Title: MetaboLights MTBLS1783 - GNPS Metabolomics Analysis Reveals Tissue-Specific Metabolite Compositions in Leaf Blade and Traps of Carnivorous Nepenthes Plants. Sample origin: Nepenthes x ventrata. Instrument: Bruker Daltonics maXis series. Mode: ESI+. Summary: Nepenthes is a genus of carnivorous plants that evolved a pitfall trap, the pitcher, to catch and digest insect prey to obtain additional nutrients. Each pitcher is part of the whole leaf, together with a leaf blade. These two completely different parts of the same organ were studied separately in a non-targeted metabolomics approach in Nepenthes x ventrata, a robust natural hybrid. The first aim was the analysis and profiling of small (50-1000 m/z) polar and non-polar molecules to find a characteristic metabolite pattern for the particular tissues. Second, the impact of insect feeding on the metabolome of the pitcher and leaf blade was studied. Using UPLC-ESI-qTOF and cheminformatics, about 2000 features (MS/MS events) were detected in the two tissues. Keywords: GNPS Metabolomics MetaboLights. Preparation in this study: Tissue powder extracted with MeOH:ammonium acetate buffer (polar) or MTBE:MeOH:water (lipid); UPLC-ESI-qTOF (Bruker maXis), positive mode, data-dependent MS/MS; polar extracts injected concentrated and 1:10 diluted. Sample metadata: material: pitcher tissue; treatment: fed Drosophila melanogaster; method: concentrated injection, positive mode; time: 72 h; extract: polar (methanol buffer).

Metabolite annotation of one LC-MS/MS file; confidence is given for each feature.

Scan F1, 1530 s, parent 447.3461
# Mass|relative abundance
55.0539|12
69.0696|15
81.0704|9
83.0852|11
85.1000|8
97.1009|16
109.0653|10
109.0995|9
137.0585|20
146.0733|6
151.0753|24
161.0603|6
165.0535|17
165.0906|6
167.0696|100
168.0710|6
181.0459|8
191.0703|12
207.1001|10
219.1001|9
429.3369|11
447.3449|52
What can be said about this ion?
Composition C28H47O4+; not identified further.

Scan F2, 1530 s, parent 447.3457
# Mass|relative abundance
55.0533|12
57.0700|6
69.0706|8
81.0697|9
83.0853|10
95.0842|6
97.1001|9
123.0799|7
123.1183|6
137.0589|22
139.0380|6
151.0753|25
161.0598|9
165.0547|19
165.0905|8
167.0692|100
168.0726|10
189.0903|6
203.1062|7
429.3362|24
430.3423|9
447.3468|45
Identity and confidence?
Composition C28H47O4+; not identified further.

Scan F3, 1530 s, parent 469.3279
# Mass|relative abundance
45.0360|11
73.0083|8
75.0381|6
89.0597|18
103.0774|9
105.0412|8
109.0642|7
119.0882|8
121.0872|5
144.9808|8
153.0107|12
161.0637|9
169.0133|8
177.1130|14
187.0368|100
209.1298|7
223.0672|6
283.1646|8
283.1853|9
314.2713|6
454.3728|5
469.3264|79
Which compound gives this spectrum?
No annotation.

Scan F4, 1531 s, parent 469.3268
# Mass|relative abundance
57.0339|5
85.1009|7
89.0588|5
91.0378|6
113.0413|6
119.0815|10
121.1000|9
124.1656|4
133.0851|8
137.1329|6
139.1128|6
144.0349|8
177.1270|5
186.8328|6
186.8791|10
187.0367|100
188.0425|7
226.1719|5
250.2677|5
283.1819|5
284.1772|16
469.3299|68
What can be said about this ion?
Composition C28H46NaO4+; not identified further. Another ion of the same compound would help confirm this.

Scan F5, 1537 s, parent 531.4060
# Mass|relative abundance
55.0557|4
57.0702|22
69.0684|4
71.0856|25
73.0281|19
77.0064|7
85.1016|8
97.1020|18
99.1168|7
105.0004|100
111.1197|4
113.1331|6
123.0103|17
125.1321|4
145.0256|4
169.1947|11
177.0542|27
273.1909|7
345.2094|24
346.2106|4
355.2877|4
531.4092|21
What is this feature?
Level 3: C30H58O5S | [M+H]+ | CCCCCCCCCCCCOC(=O)CCSCCC(=O)OCCCCCCC(O)CCCCC or isomer Branching and double-bond position are not determined by this spectrum.

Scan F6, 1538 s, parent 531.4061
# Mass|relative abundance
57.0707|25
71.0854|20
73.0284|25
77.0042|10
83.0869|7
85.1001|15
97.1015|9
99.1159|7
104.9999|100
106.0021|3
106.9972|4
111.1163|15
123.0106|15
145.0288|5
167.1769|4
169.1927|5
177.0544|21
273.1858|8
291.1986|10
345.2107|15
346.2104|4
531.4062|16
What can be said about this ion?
[M+H]+ of C30H58O5S; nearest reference CCCCCCCCCCCCOC(=O)CCSCCC(=O)OCCCCCCC(O)CCCCC, or a close isomer. Branching and double-bond position are not determined by this spectrum.

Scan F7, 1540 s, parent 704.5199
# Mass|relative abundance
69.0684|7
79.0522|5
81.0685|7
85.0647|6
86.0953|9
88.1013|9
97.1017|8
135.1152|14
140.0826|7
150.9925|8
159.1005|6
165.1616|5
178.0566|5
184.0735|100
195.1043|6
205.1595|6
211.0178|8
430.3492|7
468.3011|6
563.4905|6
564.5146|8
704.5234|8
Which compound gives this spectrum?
[M+H]+ of PC 30:1, C38H74NO8P (rule-based lipid annotation).

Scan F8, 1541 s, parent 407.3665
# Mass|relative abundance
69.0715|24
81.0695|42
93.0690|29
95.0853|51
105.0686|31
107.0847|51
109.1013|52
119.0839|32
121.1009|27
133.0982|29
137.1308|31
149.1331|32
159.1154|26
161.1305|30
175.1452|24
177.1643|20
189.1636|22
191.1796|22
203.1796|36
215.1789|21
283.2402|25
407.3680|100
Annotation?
Composition C30H47+; not identified further.

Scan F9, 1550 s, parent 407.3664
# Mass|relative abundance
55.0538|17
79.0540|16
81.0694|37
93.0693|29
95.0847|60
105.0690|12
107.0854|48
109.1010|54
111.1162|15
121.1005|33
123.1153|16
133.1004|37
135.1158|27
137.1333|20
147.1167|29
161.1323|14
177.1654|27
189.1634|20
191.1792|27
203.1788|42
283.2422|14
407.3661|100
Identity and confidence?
Composition C30H47+; not identified further.

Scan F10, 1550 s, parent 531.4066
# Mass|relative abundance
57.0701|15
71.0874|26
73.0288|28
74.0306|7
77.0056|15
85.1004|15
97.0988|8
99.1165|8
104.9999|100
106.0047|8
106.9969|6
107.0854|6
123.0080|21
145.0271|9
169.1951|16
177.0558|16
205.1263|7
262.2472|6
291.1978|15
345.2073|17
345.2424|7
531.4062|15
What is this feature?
Likely formula C30H58O5S ([M+H]+, ion C30H59O5S+). Class: Carboxylic acids and derivatives.
Ranked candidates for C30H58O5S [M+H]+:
  Didodecyl 3,3'-sulphinylbispropionate, CCCCCCCCCCCCOC(=O)CC[S+]([O-])CCC(=O)OCCCCCCCCCCCC 0.30
  CCCCCCCCCCCCOC(=O)CCSCCC(=O)OCCCCCCC(O)CCCCC 0.04
  CCCCCCCCCCCCOC(=O)CCSCC(O)C(=O)OCCCCCCCCCCCC 0.03
  CCCCCCCCCCCCOC(=O)CCSCCC(=O)OCCCCCCCCCCCCO (in silico) 0.03
  not listed 0.60

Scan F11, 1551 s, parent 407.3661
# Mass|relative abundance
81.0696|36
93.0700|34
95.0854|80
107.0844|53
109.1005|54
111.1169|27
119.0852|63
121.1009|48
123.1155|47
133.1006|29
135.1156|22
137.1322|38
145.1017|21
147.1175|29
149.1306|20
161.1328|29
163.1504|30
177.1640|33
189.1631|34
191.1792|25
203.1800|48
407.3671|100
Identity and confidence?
Composition C30H47+; not identified further.

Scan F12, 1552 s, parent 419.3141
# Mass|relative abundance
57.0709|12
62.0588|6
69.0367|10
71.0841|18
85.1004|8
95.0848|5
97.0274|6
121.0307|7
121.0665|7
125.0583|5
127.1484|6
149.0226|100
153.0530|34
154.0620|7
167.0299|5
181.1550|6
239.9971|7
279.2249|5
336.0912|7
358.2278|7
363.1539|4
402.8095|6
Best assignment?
Likely formula C26H42O4 ([M+H]+, ion C26H43O4+).
Ranked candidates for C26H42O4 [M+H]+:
  Diisononyl phthalate, CC(C)CCCCCCOC(=O)c1ccccc1C(=O)OCCCCCCC(C)C 0.26
  Octyl decyl phthalate, CCCCCCCCCCOC(=O)c1ccccc1C(=O)OCCCCCCCC 0.05
  bis(4,5,5-trimethylhexyl) benzene-1,2-dicarboxylate, CC(CCCOC(=O)c1ccccc1C(=O)OCCCC(C)C(C)(C)C)C(C)(C)C 0.05
  bis(4,5-dimethylheptyl) benzene-1,2-dicarboxylate, CCC(C)C(C)CCCOC(=O)c1ccccc1C(=O)OCCCC(C)C(C)CC 0.04
  bis(4,6-dimethylheptyl) benzene-1,2-dicarboxylate, CC(C)CC(C)CCCOC(=O)c1ccccc1C(=O)OCCCC(C)CC(C)C 0.04
  not listed 0.56

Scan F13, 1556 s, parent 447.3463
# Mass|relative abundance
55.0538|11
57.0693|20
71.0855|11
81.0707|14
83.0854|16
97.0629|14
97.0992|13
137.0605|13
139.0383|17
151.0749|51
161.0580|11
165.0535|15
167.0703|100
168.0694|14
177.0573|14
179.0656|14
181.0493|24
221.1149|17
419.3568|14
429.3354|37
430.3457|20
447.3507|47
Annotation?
Composition C28H47O4+; not identified further.

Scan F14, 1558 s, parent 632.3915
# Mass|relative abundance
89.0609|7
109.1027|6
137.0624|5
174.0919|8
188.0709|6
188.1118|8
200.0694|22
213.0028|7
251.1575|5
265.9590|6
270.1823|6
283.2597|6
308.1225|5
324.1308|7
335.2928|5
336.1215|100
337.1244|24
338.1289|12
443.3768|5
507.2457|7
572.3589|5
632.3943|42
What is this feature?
No annotation.

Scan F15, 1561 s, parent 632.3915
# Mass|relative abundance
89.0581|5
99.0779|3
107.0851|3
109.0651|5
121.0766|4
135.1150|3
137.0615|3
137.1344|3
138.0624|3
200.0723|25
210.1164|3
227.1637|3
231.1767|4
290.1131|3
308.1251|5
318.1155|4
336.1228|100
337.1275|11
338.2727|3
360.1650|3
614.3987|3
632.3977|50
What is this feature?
Unknown.

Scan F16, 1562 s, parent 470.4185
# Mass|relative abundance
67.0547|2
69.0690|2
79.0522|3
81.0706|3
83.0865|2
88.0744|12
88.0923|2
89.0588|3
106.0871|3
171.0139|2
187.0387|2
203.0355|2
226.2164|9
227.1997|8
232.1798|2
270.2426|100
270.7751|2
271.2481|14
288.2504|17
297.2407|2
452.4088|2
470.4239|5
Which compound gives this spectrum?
Likely formula C28H55NO4 ([M+H]+, ion C28H56NO4+).
Ranked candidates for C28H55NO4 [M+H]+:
  2-[dodecanoyl(2-hydroxyethyl)amino]ethyl dodecanoate, CCCCCCCCCCCC(=O)OCCN(CCO)C(=O)CCCCCCCCCCC 0.43
  2-(2-dodecanoyloxyethylamino)ethyl dodecanoate, CCCCCCCCCCCC(=O)OCCNCCOC(=O)CCCCCCCCCCC 0.08
  not listed 0.49

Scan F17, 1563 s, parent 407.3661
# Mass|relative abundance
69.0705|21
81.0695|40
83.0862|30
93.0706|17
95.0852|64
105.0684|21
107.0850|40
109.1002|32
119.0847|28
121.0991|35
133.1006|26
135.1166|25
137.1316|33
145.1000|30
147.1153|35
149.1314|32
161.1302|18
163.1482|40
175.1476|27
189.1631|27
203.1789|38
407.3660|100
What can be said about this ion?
Composition C30H47+; not identified further.

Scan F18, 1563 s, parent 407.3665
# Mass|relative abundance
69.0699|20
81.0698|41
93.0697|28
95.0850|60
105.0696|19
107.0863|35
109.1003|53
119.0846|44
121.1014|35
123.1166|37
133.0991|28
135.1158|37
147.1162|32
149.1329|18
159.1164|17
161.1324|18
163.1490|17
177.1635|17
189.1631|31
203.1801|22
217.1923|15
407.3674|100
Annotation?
Composition C30H47+; not identified further.

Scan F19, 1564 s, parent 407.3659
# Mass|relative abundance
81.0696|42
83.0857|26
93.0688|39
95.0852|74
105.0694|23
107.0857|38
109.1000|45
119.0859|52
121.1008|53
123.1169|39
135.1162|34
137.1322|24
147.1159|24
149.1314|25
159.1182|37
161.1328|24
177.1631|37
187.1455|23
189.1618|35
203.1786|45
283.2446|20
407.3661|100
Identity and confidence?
Composition C30H47+; not identified further.

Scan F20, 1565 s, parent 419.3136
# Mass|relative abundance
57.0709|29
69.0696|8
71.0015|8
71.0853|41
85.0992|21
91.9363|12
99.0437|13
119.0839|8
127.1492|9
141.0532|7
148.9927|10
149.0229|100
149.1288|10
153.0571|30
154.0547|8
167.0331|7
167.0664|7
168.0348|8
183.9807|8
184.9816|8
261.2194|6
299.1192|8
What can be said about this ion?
Likely formula C26H42O4 ([M+H]+, ion C26H43O4+).
Ranked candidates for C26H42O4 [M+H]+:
  Maxacalcitol, C=C1C(=CC=C2CCCC3(C)C2CCC3C(C)OCCC(C)(C)O)CC(O)CC1O 0.26
  Diisononyl phthalate, CC(C)CCCCCCOC(=O)c1ccccc1C(=O)OCCCCCCC(C)C 0.09
  bis(2,6-dimethylheptyl) benzene-1,2-dicarboxylate, CC(C)CCCC(C)COC(=O)c1ccccc1C(=O)OCC(C)CCCC(C)C 0.05
  bis(4,5-dimethylheptyl) benzene-1,2-dicarboxylate, CCC(C)C(C)CCCOC(=O)c1ccccc1C(=O)OCCCC(C)C(C)CC 0.04
  bis(4,5,5-trimethylhexyl) benzene-1,2-dicarboxylate, CC(CCCOC(=O)c1ccccc1C(=O)OCCCC(C)C(C)(C)C)C(C)(C)C 0.04
  not listed 0.52

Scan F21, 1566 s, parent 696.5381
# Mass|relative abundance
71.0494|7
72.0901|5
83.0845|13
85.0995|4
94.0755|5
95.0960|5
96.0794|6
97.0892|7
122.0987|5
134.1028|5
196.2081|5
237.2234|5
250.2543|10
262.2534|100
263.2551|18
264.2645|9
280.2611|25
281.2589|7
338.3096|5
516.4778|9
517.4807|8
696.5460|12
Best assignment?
Composition C40H74NO8+; not identified further.

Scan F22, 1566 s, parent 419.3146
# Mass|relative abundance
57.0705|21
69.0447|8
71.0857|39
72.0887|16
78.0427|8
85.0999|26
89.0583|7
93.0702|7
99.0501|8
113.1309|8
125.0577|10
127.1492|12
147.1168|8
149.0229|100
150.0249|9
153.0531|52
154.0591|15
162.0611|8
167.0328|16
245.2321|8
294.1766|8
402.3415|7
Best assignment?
Composition C26H43O4+; not identified further.
Ranked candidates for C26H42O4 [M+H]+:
  Maxacalcitol, C=C1C(=CC=C2CCCC3(C)C2CCC3C(C)OCCC(C)(C)O)CC(O)CC1O 0.10
  CCCCC(C)CCCOC(=O)c1ccccc1C(=O)OCCCCCCC(C)C 0.07
  bis(4,5,5-trimethylhexyl) benzene-1,2-dicarboxylate, CC(CCCOC(=O)c1ccccc1C(=O)OCCCC(C)C(C)(C)C)C(C)(C)C 0.07
  bis(4,6-dimethylheptyl) benzene-1,2-dicarboxylate, CC(C)CC(C)CCCOC(=O)c1ccccc1C(=O)OCCCC(C)CC(C)C 0.05
  not listed 0.71

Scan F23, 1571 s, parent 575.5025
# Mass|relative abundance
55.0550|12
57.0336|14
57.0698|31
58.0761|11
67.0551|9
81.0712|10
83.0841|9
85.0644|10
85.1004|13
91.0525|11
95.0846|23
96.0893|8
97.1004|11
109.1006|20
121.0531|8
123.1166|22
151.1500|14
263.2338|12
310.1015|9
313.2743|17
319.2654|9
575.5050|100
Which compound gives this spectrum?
Composition C37H67O4+; not identified further. Class: Glycerolipids.

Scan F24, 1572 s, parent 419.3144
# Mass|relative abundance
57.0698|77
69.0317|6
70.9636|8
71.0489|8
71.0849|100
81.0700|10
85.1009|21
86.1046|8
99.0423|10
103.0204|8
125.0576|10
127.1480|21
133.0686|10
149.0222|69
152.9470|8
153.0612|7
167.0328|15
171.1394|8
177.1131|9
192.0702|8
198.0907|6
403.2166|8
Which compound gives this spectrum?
Likely formula C26H42O4 ([M+H]+, ion C26H43O4+).
Ranked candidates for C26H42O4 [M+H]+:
  Diisononyl phthalate, CC(C)CCCCCCOC(=O)c1ccccc1C(=O)OCCCCCCC(C)C 0.30
  bis(4,5-dimethylheptyl) benzene-1,2-dicarboxylate, CCC(C)C(C)CCCOC(=O)c1ccccc1C(=O)OCCCC(C)C(C)CC 0.07
  bis(4,6-dimethylheptyl) benzene-1,2-dicarboxylate, CC(C)CC(C)CCCOC(=O)c1ccccc1C(=O)OCCCC(C)CC(C)C 0.05
  bis(4,5,5-trimethylhexyl) benzene-1,2-dicarboxylate, CC(CCCOC(=O)c1ccccc1C(=O)OCCCC(C)C(C)(C)C)C(C)(C)C 0.04
  Bis(3,5,5-trimethylhexyl) phthalate, CC(CCOC(=O)c1ccccc1C(=O)OCCC(C)CC(C)(C)C)CC(C)(C)C 0.04
  not listed 0.50

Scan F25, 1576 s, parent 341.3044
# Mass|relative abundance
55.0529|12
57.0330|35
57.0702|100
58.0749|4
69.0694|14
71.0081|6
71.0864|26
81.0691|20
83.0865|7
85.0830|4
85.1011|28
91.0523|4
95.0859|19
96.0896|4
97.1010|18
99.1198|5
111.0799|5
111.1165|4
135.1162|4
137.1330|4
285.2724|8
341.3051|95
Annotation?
Composition C21H41O3+; not identified further.
